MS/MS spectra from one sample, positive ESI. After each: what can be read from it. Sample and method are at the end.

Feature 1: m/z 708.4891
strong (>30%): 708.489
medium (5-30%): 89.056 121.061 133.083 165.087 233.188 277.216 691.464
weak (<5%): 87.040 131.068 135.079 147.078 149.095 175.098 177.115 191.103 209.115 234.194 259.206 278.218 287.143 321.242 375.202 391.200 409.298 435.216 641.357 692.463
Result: Composition C36H70NO12+; not identified further. Observed at 13.0 min.
Peak formulas, by exact mass: 131.068 C6H11O3+; 135.079 C9H11O+; 149.095 C10H13O+; 209.115 C12H17O3+; 259.206 C18H27O+; 277.216 C18H29O2+; 287.143 C21H19O+; 321.242 C20H33O3+; 691.464 C36H67O12+ loss of NH3; 708.489 C36H70NO12+ precursor

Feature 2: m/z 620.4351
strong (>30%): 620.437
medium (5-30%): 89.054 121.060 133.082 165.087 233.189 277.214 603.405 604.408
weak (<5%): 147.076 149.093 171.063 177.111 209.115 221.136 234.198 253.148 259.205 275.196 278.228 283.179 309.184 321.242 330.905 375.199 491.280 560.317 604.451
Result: Composition C32H62NO10+; not identified further. Class: Benzene and substituted derivatives. Observed at 10.7 min.
Peak formulas, by exact mass: 171.063 C8H11O4+; 209.115 C12H17O3+; 221.136 C10H21O5+; 259.205 C18H27O+; 277.214 C18H29O2+; 309.184 C21H25O2+; 321.242 C20H33O3+; 375.199 C18H31O8+; 491.280 C24H43O10+; 603.405 C32H59O10+ loss of NH3; 620.437 C32H62NO10+ precursor

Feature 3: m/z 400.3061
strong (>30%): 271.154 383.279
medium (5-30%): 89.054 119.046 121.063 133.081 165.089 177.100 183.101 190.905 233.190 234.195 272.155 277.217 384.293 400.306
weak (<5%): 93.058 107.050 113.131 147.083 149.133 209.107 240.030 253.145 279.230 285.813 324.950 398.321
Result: Likely formula C22H38O5 ([M+NH4]+, ion C22H42NO5+). Class: Benzene and substituted derivatives. Observed at 12.4 min.
Structure candidates for C22H38O5 [M+NH4]+, most likely first: Triton X-45(n=4), CC(C)(C)CC(C)(C)c1ccc(OCCOCCOCCOCCO)cc1 (52%); CCCCCC(C)(C)c1ccc(OCCOCCOCCOCCO)cc1 (3%); not listed (45%)
Peak formulas, by exact mass: 107.050 C7H7O+; 113.131 C8H17+; 149.133 C11H17+; 183.101 C10H15O3+; 271.154 C14H23O5+; 279.230 C18H31O2+; 383.279 C22H39O5+ loss of NH3; 400.306 C22H42NO5+ precursor

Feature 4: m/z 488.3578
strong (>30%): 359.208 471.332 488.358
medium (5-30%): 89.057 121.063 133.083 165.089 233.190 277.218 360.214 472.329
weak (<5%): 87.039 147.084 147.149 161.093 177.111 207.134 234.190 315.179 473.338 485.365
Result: Composition C26H50NO7+; not identified further. Class: Benzene and substituted derivatives. Observed at 11.4 min.
Peak formulas, by exact mass: 315.179 C16H27O6+; 359.208 C18H31O7+; 471.332 C26H47O7+ loss of NH3; 472.329 C25H46NO7+ loss of CH4; 488.358 C26H50NO7+ precursor

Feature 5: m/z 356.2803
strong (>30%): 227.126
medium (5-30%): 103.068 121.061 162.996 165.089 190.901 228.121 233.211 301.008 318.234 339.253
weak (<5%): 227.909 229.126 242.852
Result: Likely formula C20H34O4 ([M+NH4]+, ion C20H38NO4+). Observed at 13.0 min.
Structure candidates for C20H34O4 [M+NH4]+, most likely first: CC(C)(C)CC(C)(C)c1ccc(OCCOCCOCCO)cc1 (57%); CCCCCC(C)(C)c1ccc(OCCOCCOCCO)cc1 (3%); not listed (40%)
Peak formulas, by exact mass: 227.126 C12H19O4+; 228.121 C11H18NO4+; 233.211 C13H29O3+; 339.253 C20H35O4+ loss of NH3

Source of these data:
Instrument: maXis 4G
This injection: run type: blank
Study: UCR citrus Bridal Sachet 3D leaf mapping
